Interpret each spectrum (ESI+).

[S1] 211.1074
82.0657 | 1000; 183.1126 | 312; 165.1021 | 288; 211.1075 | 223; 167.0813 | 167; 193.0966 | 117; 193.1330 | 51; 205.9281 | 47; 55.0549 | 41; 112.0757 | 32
Ion formula C10H15N2O3+; adduct and structure open. Class: Carboxylic acids and derivatives. RT 0.4 min.
Peak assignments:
- 211.1075: C10H15N2O3+ precursor
- 193.0966: C10H13N2O2+ loss of H2O
- 183.1126: C9H15N2O2+ loss of CO
- 167.0813: C8H11N2O2+ loss of C2H4O
- 165.1021: C9H13N2O+ loss of CH2O2
- 82.0657: C5H8N+ loss of C5H7NO3
- 55.0549: C4H7+ loss of C6H8N2O3

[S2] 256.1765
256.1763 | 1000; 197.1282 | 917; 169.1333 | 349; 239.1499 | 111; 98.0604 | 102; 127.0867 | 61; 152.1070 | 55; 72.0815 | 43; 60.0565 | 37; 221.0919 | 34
Likely formula C11H21N5O2 ([M+H]+, ion C11H22N5O2+). Class: Carboxylic acids and derivatives. RT 0.5 min.
Candidates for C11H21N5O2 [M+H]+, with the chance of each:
- 0.20 CC(C)C1NC(=O)C(CCCNC(=N)N)NC1=O (in silico)
- 0.80 other
Peak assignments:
- 256.1763: C11H22N5O2+ precursor
- 239.1499: C11H19N4O2+ loss of NH3
- 197.1282: C10H17N2O2+ loss of CH5N3
- 169.1333: C9H17N2O+ loss of C2H5N3O
- 152.1070: C9H14NO+ loss of C2H8N4O
- 127.0867: C6H11N2O+ loss of C5H11N3O
- 98.0604: C5H8NO+ loss of C6H14N4O
- 72.0815: C4H10N+ loss of C7H12N4O2

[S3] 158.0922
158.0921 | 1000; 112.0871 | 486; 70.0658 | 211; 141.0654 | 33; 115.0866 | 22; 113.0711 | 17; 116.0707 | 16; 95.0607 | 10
Ion formula C6H12N3O2+; adduct and structure open. Class: Carboxylic acids and derivatives. RT 0.3 min.
Peak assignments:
- 158.0921: C6H12N3O2+ precursor
- 141.0654: C6H9N2O2+ loss of NH3
- 115.0866: C5H11N2O+ loss of HNCO
- 112.0871: C5H10N3+ loss of CH2O2
- 70.0658: C4H8N+ loss of C2H4N2O2

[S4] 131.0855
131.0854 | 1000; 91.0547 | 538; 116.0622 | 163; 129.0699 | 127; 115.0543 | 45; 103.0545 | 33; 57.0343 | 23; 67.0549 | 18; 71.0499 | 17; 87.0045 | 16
Ion formula C10H11+; adduct and structure open. Class: Benzene and substituted derivatives. RT 0.5 min.
Peak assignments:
- 131.0854: C10H11+ precursor
- 116.0622: C9H8+•
- 115.0543: C9H7+ loss of CH4
- 103.0545: C8H7+ loss of C2H4
- 91.0547: C7H7+ loss of C3H4

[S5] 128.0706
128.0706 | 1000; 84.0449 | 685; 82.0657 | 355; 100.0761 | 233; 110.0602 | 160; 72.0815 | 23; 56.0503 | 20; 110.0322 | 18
Ion formula C6H10NO2+; adduct and structure open. RT 0.5 min.
Candidates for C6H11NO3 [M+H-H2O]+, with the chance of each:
- 0.13 4-amino-5-oxohexanoic acid, CC(=O)C(N)CCC(=O)O
- 0.03 Allysine, NC(CCCC=O)C(=O)O
- 0.84 other
Peak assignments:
- 128.0706: C6H10NO2+ precursor
- 110.0602: C6H8NO+ loss of H2O
- 100.0761: C5H10NO+ loss of CO
- 84.0449: C4H6NO+ loss of C2H4O
- 82.0657: C5H8N+ loss of CH2O2

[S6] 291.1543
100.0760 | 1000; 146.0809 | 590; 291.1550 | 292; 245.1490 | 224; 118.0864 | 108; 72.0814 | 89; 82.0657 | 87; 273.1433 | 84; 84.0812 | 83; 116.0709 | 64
Ion formula C12H23N2O6+; adduct and structure open. Class: Carboxylic acids and derivatives. RT 0.5 min.
Peak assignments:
- 291.1550: C12H23N2O6+ precursor
- 273.1433: C12H21N2O5+ loss of H2O
- 245.1490: C11H21N2O4+ loss of CH2O2
- 146.0809: C6H12NO3+ loss of C6H11NO3
- 118.0864: C5H12NO2+ loss of C7H11NO4
- 116.0709: C5H10NO2+ loss of C7H13NO4
- 100.0760: C5H10NO+ loss of C7H13NO5
- 84.0812: C5H10N+
- 82.0657: C5H8N+
- 72.0814: C4H10N+

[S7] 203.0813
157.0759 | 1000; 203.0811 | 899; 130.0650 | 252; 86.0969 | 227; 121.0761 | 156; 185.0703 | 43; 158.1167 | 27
Ion formula C11H11N2O2+; adduct and structure open. RT 0.4 min.
Peak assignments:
- 203.0811: C11H11N2O2+ precursor
- 185.0703: C11H9N2O+ loss of H2O
- 157.0759: C10H9N2+ loss of CH2O2
- 130.0650: C9H8N+ loss of C2H3NO2
- 121.0761: C7H9N2+ loss of C4H2O2

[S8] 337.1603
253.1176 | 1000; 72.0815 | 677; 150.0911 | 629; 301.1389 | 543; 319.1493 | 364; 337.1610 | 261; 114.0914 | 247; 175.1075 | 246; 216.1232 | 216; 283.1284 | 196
Likely formula C13H24N2O8 ([M+H]+, ion C13H25N2O8+). Class: Carboxylic acids and derivatives. RT 0.3 min.
Peak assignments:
- 337.1610: C13H25N2O8+ precursor
- 319.1493: C13H23N2O7+ loss of H2O
- 301.1389: C13H21N2O6+ loss of 2 H2O
- 283.1284: C13H19N2O5+ loss of 3 H2O
- 253.1176: C12H17N2O4+ loss of CH8O4
- 216.1232: C10H18NO4+ loss of C3H7NO4
- 175.1075: C7H15N2O3+ loss of C6H10O5
- 150.0911: C9H12NO+ loss of C4H13NO7
- 114.0914: C6H12NO+
- 72.0815: C4H10N+

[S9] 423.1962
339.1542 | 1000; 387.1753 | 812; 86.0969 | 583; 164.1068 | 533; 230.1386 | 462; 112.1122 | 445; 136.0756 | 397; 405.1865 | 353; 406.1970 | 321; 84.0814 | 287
Likely formula C17H30N2O10 ([M+H]+, ion C17H31N2O10+). Class: Carboxylic acids and derivatives. RT 0.4 min.
Candidates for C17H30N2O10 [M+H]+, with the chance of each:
- 0.14 CC(C)CC(NCC(=O)C(O)C(O)C(O)CO)C(=O)NC(CCC(=O)O)C(=O)O (in silico)
- 0.05 N-Fructosyl isoleucylglutamate, CCC(C)C(NCC1(O)OCC(O)C(O)C1O)C(=O)NC(CCC(=O)O)C(=O)O
- 0.03 CCC(C)C(NCC(=O)C(O)C(O)C(O)CO)C(=O)NC(CCC(=O)O)C(=O)O (in silico)
- 0.78 other
Peak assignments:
- 406.1970: C17H30N2O9+•
- 405.1865: C17H29N2O9+ loss of H2O
- 387.1753: C17H27N2O8+ loss of 2 H2O
- 339.1542: C16H23N2O6+ loss of CH8O4
- 230.1386: C11H20NO4+ loss of C6H11NO6
- 164.1068: C10H14NO+
- 136.0756: C8H10NO+
- 112.1122: C7H14N+
- 86.0969: C5H12N+
- 84.0814: C5H10N+

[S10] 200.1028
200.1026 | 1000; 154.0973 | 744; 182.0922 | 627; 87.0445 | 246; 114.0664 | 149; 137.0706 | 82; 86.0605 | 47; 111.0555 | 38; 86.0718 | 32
Ion formula C8H14N3O3+; adduct and structure open. Class: Carboxylic acids and derivatives. RT 0.3 min.
Peak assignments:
- 200.1026: C8H14N3O3+ precursor
- 182.0922: C8H12N3O2+ loss of H2O
- 154.0973: C7H12N3O+ loss of CH2O2
- 137.0706: C7H9N2O+ loss of CH5NO2
- 114.0664: C4H8N3O+ loss of C4H6O2
- 111.0555: C5H7N2O+ loss of C3H7NO2
- 87.0445: C4H7O2+ loss of C4H7N3O
- 86.0718: C3H8N3+ loss of C5H6O3
- 86.0605: C4H8NO+ loss of C4H6N2O2

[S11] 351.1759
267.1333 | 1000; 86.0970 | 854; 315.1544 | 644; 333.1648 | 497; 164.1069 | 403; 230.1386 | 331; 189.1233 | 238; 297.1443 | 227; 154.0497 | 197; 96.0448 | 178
Likely formula C14H26N2O8 ([M+H]+, ion C14H27N2O8+). Class: Carboxylic acids and derivatives. RT 0.5 min.
Candidates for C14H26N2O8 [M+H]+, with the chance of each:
- 0.10 CC(C)CC(NCC(=O)C(O)C(O)C(O)CO)C(=O)NCC(=O)O (in silico)
- 0.03 CC(C)CC(NC(C=O)C(O)C(O)C(O)CO)C(=O)NCC(=O)O (in silico)
- 0.87 other
Peak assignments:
- 333.1648: C14H25N2O7+ loss of H2O
- 315.1544: C14H23N2O6+ loss of 2 H2O
- 297.1443: C14H21N2O5+ loss of 3 H2O
- 267.1333: C13H19N2O4+ loss of CH8O4
- 230.1386: C11H20NO4+ loss of C3H7NO4
- 189.1233: C8H17N2O3+ loss of C6H10O5
- 164.1069: C10H14NO+ loss of C4H13NO7
- 154.0497: C7H8NO3+ loss of C7H19NO5
- 96.0448: C5H6NO+
- 86.0970: C5H12N+

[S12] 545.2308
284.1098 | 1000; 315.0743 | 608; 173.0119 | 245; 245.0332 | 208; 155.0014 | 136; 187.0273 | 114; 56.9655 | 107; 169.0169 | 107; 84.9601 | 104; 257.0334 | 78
Likely formula C11H19NO6 ([2M+Na]+, ion C22H38N2NaO12+). Class: Organooxygen compounds. Another ion of the same compound would help confirm this. RT 0.5 min.
Peak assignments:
- 315.0743: C13H15O9+

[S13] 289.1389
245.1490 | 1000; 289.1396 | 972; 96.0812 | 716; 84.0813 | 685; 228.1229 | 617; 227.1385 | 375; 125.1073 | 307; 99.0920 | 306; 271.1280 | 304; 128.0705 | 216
Ion formula probably C12H21N2O6+. RT 0.3 min.
Peak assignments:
- 289.1396: C12H21N2O6+ precursor
- 271.1280: C12H19N2O5+ loss of H2O
- 245.1490: C11H21N2O4+ loss of CO2
- 228.1229: C11H18NO4+ loss of CH3NO2
- 227.1385: C11H19N2O3+ loss of CH2O3
- 128.0705: C6H10NO2+ loss of C6H11NO4
- 125.1073: C7H13N2+ loss of C5H8O6
- 99.0920: C5H11N2+ loss of C7H10O6
- 96.0812: C6H10N+ loss of C6H11NO6
- 84.0813: C5H10N+

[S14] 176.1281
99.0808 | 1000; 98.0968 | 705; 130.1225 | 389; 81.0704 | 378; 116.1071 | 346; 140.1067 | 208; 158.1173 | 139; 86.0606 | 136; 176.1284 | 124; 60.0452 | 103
Likely formula C8H17NO3 ([M+H]+, ion C8H18NO3+). RT 0.4 min.
Peak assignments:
- 176.1284: C8H18NO3+ precursor
- 158.1173: C8H16NO2+ loss of H2O
- 140.1067: C8H14NO+ loss of 2 H2O
- 130.1225: C7H16NO+ loss of CH2O2
- 116.1071: C6H14NO+ loss of C2H4O2
- 99.0808: C6H11O+ loss of C2H7NO2
- 98.0968: C6H12N+ loss of C2H6O3
- 86.0606: C4H8NO+ loss of C4H10O2
- 81.0704: C6H9+ loss of C2H9NO3
- 60.0452: C2H6NO+ loss of C6H12O2

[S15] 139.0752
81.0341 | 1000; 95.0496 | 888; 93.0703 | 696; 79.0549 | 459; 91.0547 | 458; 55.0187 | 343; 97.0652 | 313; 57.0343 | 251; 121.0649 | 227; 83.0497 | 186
Ion formula C8H11O2+; adduct and structure open. RT 0.5 min.
Peak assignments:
- 121.0649: C8H9O+ loss of H2O
- 97.0652: C6H9O+ loss of C2H2O
- 95.0496: C6H7O+ loss of C2H4O
- 93.0703: C7H9+ loss of CH2O2
- 91.0547: C7H7+ loss of CH4O2
- 83.0497: C5H7O+ loss of C3H4O
- 81.0341: C5H5O+ loss of C3H6O
- 79.0549: C6H7+ loss of C2H4O2
- 57.0343: C3H5O+ loss of C5H6O
- 55.0187: C3H3O+ loss of C5H8O

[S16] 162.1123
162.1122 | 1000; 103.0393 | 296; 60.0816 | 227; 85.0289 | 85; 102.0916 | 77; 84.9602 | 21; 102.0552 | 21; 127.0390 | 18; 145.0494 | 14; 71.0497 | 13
Ion formula C7H16NO3+; adduct and structure open. RT 0.5 min.
Peak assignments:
- 162.1122: C7H16NO3+ precursor
- 103.0393: C4H7O3+ loss of C3H9N
- 102.0916: C5H12NO+ loss of C2H4O2
- 102.0552: C4H8NO2+ loss of C3H8O
- 85.0289: C4H5O2+ loss of C3H11NO
- 71.0497: C4H7O+ loss of C3H9NO2
- 60.0816: C3H10N+ loss of C4H6O3

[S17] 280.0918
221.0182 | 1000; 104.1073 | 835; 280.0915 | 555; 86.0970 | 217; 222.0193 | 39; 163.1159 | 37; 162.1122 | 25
Glycero-3-phosphocholine, C[N+](C)(C)CCOP(=O)([O-])OCC(O)CO; C8H20NO6P, [M+Na]+. No standard was run. Class: Glycerophospholipids. RT 0.2 min.
Candidates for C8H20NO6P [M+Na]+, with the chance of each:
- 0.98 Glycero-3-phosphocholine, C[N+](C)(C)CCOP(=O)([O-])OCC(O)CO
- 0.02 other
Peak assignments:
- 280.0915: C8H20NNaO6P+ precursor
- 221.0182: C5H11NaO6P+ from *CCOP(=O)([O-])OCC(O)CO
- 104.1073: C5H14NO+ choline
- 86.0970: C5H12N+ loss of C3H8NaO6P

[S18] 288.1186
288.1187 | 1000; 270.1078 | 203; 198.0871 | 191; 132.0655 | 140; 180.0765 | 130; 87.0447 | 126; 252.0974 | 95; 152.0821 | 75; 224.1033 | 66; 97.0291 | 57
Likely formula C11H17N3O6 ([M+H]+, ion C11H18N3O6+). RT 0.3 min.
Peak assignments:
- 288.1187: C11H18N3O6+ precursor
- 270.1078: C11H16N3O5+ loss of H2O
- 252.0974: C11H14N3O4+ loss of 2 H2O
- 224.1033: C10H14N3O3+ loss of CH2O2 + H2O
- 198.0871: C8H12N3O3+ loss of C3H6O3
- 180.0765: C8H10N3O2+ loss of C3H8O4
- 152.0821: C7H10N3O+ loss of C4H8O5
- 132.0655: C5H10NO3+ loss of C6H8N2O3
- 97.0291: C5H5O2+ loss of C6H13N3O4
- 87.0447: C4H7O2+

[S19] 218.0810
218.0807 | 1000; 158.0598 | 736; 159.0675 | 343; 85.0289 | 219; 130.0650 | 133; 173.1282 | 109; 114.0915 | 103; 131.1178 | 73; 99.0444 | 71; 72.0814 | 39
Likely formula C12H11NO3 ([M+H]+, ion C12H12NO3+). RT 0.5 min.
Peak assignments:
- 218.0807: C12H12NO3+ precursor
- 159.0675: C10H9NO+•
- 158.0598: C10H8NO+ loss of C2H4O2
- 130.0650: C9H8N+ loss of C3H4O3
- 99.0444: C5H7O2+ loss of C7H5NO
- 85.0289: C4H5O2+ loss of C8H7NO

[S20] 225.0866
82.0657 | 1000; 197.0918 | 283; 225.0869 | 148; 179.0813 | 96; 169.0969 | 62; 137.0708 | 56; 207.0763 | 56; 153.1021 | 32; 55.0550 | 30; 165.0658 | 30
Ion formula C10H13N2O4+; adduct and structure open. Class: Carboxylic acids and derivatives. RT 0.4 min.
Peak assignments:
- 225.0869: C10H13N2O4+ precursor
- 207.0763: C10H11N2O3+ loss of H2O
- 197.0918: C9H13N2O3+ loss of CO
- 179.0813: C9H11N2O2+ loss of CH2O2
- 169.0969: C8H13N2O2+ loss of C2O2
- 137.0708: C7H9N2O+ loss of C3H4O3
- 82.0657: C5H8N+ loss of C5H5NO4

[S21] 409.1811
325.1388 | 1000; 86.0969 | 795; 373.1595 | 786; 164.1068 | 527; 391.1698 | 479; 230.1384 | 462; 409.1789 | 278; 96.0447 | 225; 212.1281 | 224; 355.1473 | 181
Likely formula C16H28N2O10 ([M+H]+, ion C16H29N2O10+). Class: Carboxylic acids and derivatives. RT 0.4 min.
Candidates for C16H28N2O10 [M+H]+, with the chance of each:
- 0.24 N-(1-deoxyfructos-1-yl)-isoleucyl-aspartate, CCC(C)C(NCC1(O)OCC(O)C(O)C1O)C(=O)NC(CC(=O)O)C(=O)O
- 0.04 CC(C)CC(NCC(=O)C(O)C(O)C(O)CO)C(=O)NC(CC(=O)O)C(=O)O (in silico)
- 0.72 other
Peak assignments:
- 409.1789: C16H29N2O10+ precursor
- 391.1698: C16H27N2O9+ loss of H2O
- 373.1595: C16H25N2O8+ loss of 2 H2O
- 325.1388: C15H21N2O6+ loss of CH8O4
- 230.1384: C11H20NO4+ loss of C5H9NO6
- 212.1281: C11H18NO3+ loss of C5H11NO7
- 164.1068: C10H14NO+
- 96.0447: C5H6NO+
- 86.0969: C5H12N+

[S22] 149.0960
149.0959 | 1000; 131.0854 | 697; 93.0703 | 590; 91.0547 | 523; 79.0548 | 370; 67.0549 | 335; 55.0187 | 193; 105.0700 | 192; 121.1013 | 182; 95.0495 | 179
Ion formula C10H13O+; adduct and structure open. RT 0.5 min.
Peak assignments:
- 149.0959: C10H13O+ precursor
- 131.0854: C10H11+ loss of H2O
- 121.1013: C9H13+ loss of CO
- 105.0700: C8H9+ loss of C2H4O
- 95.0495: C6H7O+ loss of C4H6
- 93.0703: C7H9+ loss of C3H4O
- 91.0547: C7H7+ loss of C3H6O
- 79.0548: C6H7+ loss of C4H6O
- 67.0549: C5H7+ loss of C5H6O
- 55.0187: C3H3O+ loss of C7H10

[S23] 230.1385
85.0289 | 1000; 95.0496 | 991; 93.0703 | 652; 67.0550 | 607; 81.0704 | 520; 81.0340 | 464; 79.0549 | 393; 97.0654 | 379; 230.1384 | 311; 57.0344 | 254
[M+H]+ of CAR 4:1, C11H19NO4 (rule-based lipid annotation). RT 0.5 min.
Peak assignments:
- 230.1384: C11H20NO4+ precursor
- 97.0654: C6H9O+ loss of C5H11NO3
- 95.0496: C6H7O+ loss of C5H13NO3
- 93.0703: C7H9+ loss of C4H11NO4
- 85.0289: C4H5O2+ loss of C7H15NO2
- 81.0704: C6H9+ loss of C5H11NO4
- 81.0340: C5H5O+ loss of C6H15NO3
- 79.0549: C6H7+ loss of C5H13NO4
- 67.0550: C5H7+ loss of C6H13NO4
- 57.0344: C3H5O+ loss of C8H15NO3

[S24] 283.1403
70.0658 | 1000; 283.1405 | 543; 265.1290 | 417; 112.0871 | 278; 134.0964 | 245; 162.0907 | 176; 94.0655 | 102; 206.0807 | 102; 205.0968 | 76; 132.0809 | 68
Likely formula C12H18N4O4 ([M+H]+, ion C12H19N4O4+). Class: Carboxylic acids and derivatives. RT 0.4 min.
Candidates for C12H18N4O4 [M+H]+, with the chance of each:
- 0.13 N=C(N)NCCCC(C(=O)O)n1c(C=O)ccc1CO (in silico)
- 0.09 NC(N)=NCCCC(N=Cc1ccc(CO)o1)C(=O)O
- 0.78 other
Peak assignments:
- 283.1405: C12H19N4O4+ precursor
- 265.1290: C12H17N4O3+ loss of H2O
- 206.0807: C11H12NO3+ loss of CH7N3O
- 205.0968: C11H13N2O2+ loss of CH6N2O2
- 134.0964: C9H12N+ loss of C3H7N3O4
- 132.0809: C9H10N+ loss of C3H9N3O4
- 112.0871: C5H10N3+ loss of C7H9NO4
- 94.0655: C6H8N+ loss of C6H11N3O4
- 70.0658: C4H8N+

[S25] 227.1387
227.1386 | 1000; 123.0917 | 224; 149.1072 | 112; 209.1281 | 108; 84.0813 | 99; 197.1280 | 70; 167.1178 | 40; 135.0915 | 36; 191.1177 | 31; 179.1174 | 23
Ion formula C11H19N2O3+; adduct and structure open. RT 0.3 min.
Peak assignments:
- 227.1386: C11H19N2O3+ precursor
- 209.1281: C11H17N2O2+ loss of H2O
- 197.1280: C10H17N2O2+ loss of CH2O
- 191.1177: C11H15N2O+ loss of 2 H2O
- 179.1174: C10H15N2O+ loss of CH4O2
- 167.1178: C9H15N2O+ loss of C2H4O2
- 149.1072: C9H13N2+ loss of C2H6O3
- 135.0915: C8H11N2+ loss of C3H8O3
- 123.0917: C7H11N2+ loss of C4H8O3
- 84.0813: C5H10N+ loss of C6H9NO3

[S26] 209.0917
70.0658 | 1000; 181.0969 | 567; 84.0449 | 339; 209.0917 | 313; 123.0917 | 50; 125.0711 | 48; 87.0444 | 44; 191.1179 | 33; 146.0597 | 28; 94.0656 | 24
Ion formula C10H13N2O3+; adduct and structure open. Class: Carboxylic acids and derivatives. RT 0.6 min.
Peak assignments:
- 209.0917: C10H13N2O3+ precursor
- 181.0969: C9H13N2O2+ loss of CO
- 125.0711: C6H9N2O+ loss of C4H4O2
- 123.0917: C7H11N2+ loss of C3H2O3
- 87.0444: C4H7O2+ loss of C6H6N2O
- 84.0449: C4H6NO+ loss of C6H7NO2
- 70.0658: C4H8N+ loss of C6H5NO3

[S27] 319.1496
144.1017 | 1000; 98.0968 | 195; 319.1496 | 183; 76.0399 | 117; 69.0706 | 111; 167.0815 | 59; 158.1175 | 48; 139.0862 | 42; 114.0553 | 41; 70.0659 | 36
Likely formula C13H22N2O7 ([M+H]+, ion C13H23N2O7+). Class: Carboxylic acids and derivatives. RT 0.4 min.
Peak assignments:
- 319.1496: C13H23N2O7+ precursor
- 167.0815: C8H11N2O2+ loss of C5H12O5
- 158.1175: C8H16NO2+ loss of C5H7NO5
- 144.1017: C7H14NO2+ loss of C6H9NO5
- 139.0862: C7H11N2O+ loss of C6H12O6
- 114.0553: C5H8NO2+
- 98.0968: C6H12N+
- 76.0399: C2H6NO2+
- 69.0706: C5H9+

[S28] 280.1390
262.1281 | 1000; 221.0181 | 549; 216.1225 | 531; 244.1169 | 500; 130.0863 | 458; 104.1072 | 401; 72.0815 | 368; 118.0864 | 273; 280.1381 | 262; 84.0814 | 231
Likely formula C11H21NO7 ([M+H]+, ion C11H22NO7+). Class: Carboxylic acids and derivatives. RT 0.3 min.
Candidates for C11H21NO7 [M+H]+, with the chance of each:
- 0.12 CC(C)C(NCC(=O)C(O)C(O)C(O)CO)C(=O)O
- 0.08 N-(1-Deoxy-1-fructosyl)valine, CC(C)C(NCC1(O)OC(CO)C(O)C1O)C(=O)O
- 0.06 N-(1-deoxy-fructopyranos-1-yl)-valine betaine, CC(C)C(NCC1(O)OCC(O)C(O)C1O)C(=O)O
- 0.05 CC(C)C(NC(C=O)C(O)C(O)C(O)CO)C(=O)O
- 0.69 other
Peak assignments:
- 280.1381: C11H22NO7+ precursor
- 262.1281: C11H20NO6+ loss of H2O
- 244.1169: C11H18NO5+ loss of 2 H2O
- 216.1225: C10H18NO4+ loss of CH2O2 + H2O
- 130.0863: C6H12NO2+ loss of C5H10O5
- 118.0864: C5H12NO2+ loss of C6H10O5
- 104.1072: C5H14NO+ loss of C6H8O6
- 84.0814: C5H10N+ loss of C6H12O7
- 72.0815: C4H10N+

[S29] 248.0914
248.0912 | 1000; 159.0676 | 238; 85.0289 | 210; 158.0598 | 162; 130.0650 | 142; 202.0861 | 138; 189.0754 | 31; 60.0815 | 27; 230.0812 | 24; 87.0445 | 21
Likely formula C13H13NO4 ([M+H]+, ion C13H14NO4+). RT 0.4 min.
Peak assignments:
- 248.0912: C13H14NO4+ precursor
- 230.0812: C13H12NO3+ loss of H2O
- 202.0861: C12H12NO2+ loss of CH2O2
- 159.0676: C10H9NO+•
- 158.0598: C10H8NO+ loss of C3H6O3
- 130.0650: C9H8N+ loss of C4H6O4
- 87.0445: C4H7O2+ loss of C9H7NO2
- 85.0289: C4H5O2+ loss of C9H9NO2

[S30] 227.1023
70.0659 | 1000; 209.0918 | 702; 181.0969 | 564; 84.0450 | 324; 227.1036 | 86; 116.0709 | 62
Likely formula C10H14N2O4 ([M+H]+, ion C10H15N2O4+). Class: Carboxylic acids and derivatives. RT 0.6 min.
Peak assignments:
- 227.1036: C10H15N2O4+ precursor
- 209.0918: C10H13N2O3+ loss of H2O
- 181.0969: C9H13N2O2+ loss of CH2O2
- 116.0709: C5H10NO2+ loss of C5H5NO2
- 84.0450: C4H6NO+ loss of C6H9NO3
- 70.0659: C4H8N+ loss of C6H7NO4

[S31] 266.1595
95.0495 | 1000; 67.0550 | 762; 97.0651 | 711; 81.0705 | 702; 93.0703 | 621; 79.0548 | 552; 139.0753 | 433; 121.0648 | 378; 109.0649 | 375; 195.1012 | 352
Likely formula C11H20O6 ([M+NH4]+, ion C11H24NO6+). RT 0.3 min.
Peak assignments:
- 195.1012: C11H15O3+ loss of H9NO3
- 139.0753: C8H11O2+ loss of C3H13NO4
- 121.0648: C8H9O+ loss of C3H15NO5
- 109.0649: C7H9O+ loss of C4H15NO5
- 97.0651: C6H9O+ loss of C5H15NO5
- 95.0495: C6H7O+ loss of C5H17NO5
- 93.0703: C7H9+ loss of C4H15NO6
- 81.0705: C6H9+ loss of C5H15NO6
- 79.0548: C6H7+ loss of C5H17NO6
- 67.0550: C5H7+ loss of C6H17NO6

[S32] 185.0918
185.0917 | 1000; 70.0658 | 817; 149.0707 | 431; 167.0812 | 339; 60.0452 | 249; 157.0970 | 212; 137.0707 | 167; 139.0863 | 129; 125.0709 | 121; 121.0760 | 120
Likely formula C8H12N2O3 ([M+H]+, ion C8H13N2O3+). RT 0.3 min.
Candidates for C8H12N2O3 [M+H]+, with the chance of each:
- 0.32 O=C1NC(CO)C(=O)N2CCCC12
- 0.03 3-[3-(hydroxymethyl)pyrazin-2-yl]propane-1,2-diol, OCc1nccnc1CC(O)CO
- 0.65 other
Peak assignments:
- 185.0917: C8H13N2O3+ precursor
- 167.0812: C8H11N2O2+ loss of H2O
- 157.0970: C7H13N2O2+ loss of CO
- 149.0707: C8H9N2O+ loss of 2 H2O
- 139.0863: C7H11N2O+ loss of CH2O2
- 137.0707: C7H9N2O+ loss of CH4O2
- 125.0709: C6H9N2O+ loss of C2H4O2
- 121.0760: C7H9N2+ loss of CH2O2 + H2O
- 70.0658: C4H8N+ loss of C4H5NO3
- 60.0452: C2H6NO+ loss of C6H7NO2

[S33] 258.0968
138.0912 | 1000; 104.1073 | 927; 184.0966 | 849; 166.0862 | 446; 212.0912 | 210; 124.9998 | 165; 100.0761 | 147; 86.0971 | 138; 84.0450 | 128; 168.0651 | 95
Likely formula C11H15NO6 ([M+H]+, ion C11H16NO6+). Class: Carboxylic acids and derivatives. RT 0.4 min.
Candidates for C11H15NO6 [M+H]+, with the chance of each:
- 0.12 2-(3,4-dimethyl-2,5-dioxopyrrolidin-1-yl)pentanedioic acid, CC1C(=O)N(C(CCC(=O)O)C(=O)O)C(=O)C1C
- 0.10 2-(4-methyl-2,6-dioxopiperidin-1-yl)pentanedioic acid, CC1CC(=O)N(C(CCC(=O)O)C(=O)O)C(=O)C1
- 0.06 O=C(O)C(=O)CCCCN1C(=O)CCC1C(=O)O (in silico)
- 0.72 other
Peak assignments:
- 212.0912: C10H14NO4+ loss of CH2O2
- 184.0966: C9H14NO3+ loss of C2H2O3
- 168.0651: C8H10NO3+ loss of C3H6O3
- 166.0862: C9H12NO2+ loss of C2H4O4
- 138.0912: C8H12NO+ loss of C3H4O5
- 100.0761: C5H10NO+ loss of C6H6O5
- 86.0971: C5H12N+ loss of C6H4O6
- 84.0450: C4H6NO+ loss of C7H10O5

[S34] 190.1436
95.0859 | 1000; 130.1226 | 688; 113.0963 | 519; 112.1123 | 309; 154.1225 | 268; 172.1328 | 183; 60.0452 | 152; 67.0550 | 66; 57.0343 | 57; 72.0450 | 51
Ion formula C9H20NO3+; adduct and structure open. RT 0.6 min.
Peak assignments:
- 172.1328: C9H18NO2+ loss of H2O
- 154.1225: C9H16NO+ loss of 2 H2O
- 130.1226: C7H16NO+ loss of C2H4O2
- 113.0963: C7H13O+ loss of C2H7NO2
- 112.1123: C7H14N+ loss of C2H6O3
- 95.0859: C7H11+ loss of C2H9NO3
- 72.0450: C3H6NO+ loss of C6H14O2
- 67.0550: C5H7+ loss of C4H13NO3
- 60.0452: C2H6NO+ loss of C7H14O2
- 57.0343: C3H5O+ loss of C6H15NO2

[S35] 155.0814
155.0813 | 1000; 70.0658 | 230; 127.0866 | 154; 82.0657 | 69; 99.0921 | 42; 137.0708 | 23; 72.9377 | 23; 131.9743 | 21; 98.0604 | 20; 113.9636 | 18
Cyclo-prolylglycine, O=C1NCC(=O)N2CCCC12 or a close isomer (C7H10N2O2, [M+H]+). Class: Carboxylic acids and derivatives. RT 0.4 min.
Candidates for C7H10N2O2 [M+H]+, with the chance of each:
- 0.90 Cyclo-prolylglycine, O=C1NCC(=O)N2CCCC12
- 0.10 other
Peak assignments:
- 155.0813: C7H11N2O2+ precursor
- 137.0708: C7H9N2O+ loss of H2O
- 127.0866: C6H11N2O+ loss of CO
- 99.0921: C5H11N2+ loss of C2O2
- 98.0604: C5H8NO+ loss of C2H3NO
- 82.0657: C5H8N+ loss of C2H3NO2
- 70.0658: C4H8N+ loss of C3H3NO2

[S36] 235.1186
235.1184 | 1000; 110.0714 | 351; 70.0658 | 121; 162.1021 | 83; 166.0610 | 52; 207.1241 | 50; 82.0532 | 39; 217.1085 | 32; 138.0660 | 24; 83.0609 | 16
Ion formula C11H15N4O2+; adduct and structure open. Class: Carboxylic acids and derivatives. RT 0.3 min.
Peak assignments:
- 235.1184: C11H15N4O2+ precursor
- 217.1085: C11H13N4O+ loss of H2O
- 207.1241: C10H15N4O+ loss of CO
- 166.0610: C7H8N3O2+ loss of C4H7N
- 162.1021: C9H12N3+ loss of C2H3NO2
- 138.0660: C6H8N3O+ loss of C5H7NO
- 110.0714: C5H8N3+ loss of C6H7NO2
- 83.0609: C4H7N2+ loss of C7H8N2O2
- 70.0658: C4H8N+ loss of C7H7N3O2

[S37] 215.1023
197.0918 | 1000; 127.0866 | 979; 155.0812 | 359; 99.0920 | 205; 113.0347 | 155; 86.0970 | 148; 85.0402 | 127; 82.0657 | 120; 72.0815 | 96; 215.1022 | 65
Likely formula C9H14N2O4 ([M+H]+, ion C9H15N2O4+). Class: Carboxylic acids and derivatives. RT 0.5 min.
Candidates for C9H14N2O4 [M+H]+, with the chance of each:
- 0.10 Cairomycin A, CC(C)C1NC(=O)C(CC(=O)O)NC1=O
- 0.90 other
Peak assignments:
- 215.1022: C9H15N2O4+ precursor
- 197.0918: C9H13N2O3+ loss of H2O
- 155.0812: C7H11N2O2+ loss of C2H4O2
- 127.0866: C6H11N2O+ loss of C3H4O3
- 113.0347: C4H5N2O2+ loss of C5H10O2
- 99.0920: C5H11N2+ loss of C4H4O4
- 86.0970: C5H12N+ loss of C4H3NO4
- 85.0402: C3H5N2O+ loss of C6H10O3
- 82.0657: C5H8N+ loss of C4H7NO4
- 72.0815: C4H10N+ loss of C5H5NO4

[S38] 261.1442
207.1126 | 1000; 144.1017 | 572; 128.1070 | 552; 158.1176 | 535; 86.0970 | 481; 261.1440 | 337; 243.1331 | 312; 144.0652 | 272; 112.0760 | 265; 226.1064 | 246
Likely formula C11H20N2O5 ([M+H]+, ion C11H21N2O5+). Class: Carboxylic acids and derivatives. RT 0.5 min.
Peak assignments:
- 261.1440: C11H21N2O5+ precursor
- 243.1331: C11H19N2O4+ loss of H2O
- 226.1064: C11H16NO4+ loss of H2O + NH3
- 207.1126: C11H15N2O2+ loss of 3 H2O
- 158.1176: C8H16NO2+ loss of C3H5NO3
- 144.1017: C7H14NO2+ loss of C4H7NO3
- 144.0652: C6H10NO3+ loss of C5H11NO2
- 128.1070: C7H14NO+ loss of C4H7NO4
- 112.0760: C6H10NO+ loss of C5H11NO4
- 86.0970: C5H12N+ loss of C6H9NO5

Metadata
Sample origin: Solanum tuberosum
Mass spectrometer: Orbitrap
Study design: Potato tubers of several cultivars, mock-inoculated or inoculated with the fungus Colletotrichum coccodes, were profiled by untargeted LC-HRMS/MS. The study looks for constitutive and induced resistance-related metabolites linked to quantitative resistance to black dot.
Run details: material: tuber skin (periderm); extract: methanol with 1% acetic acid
Tags: Solanum tuberosum, Colletotrichum coccodes, plant-pathogen interaction
Accession: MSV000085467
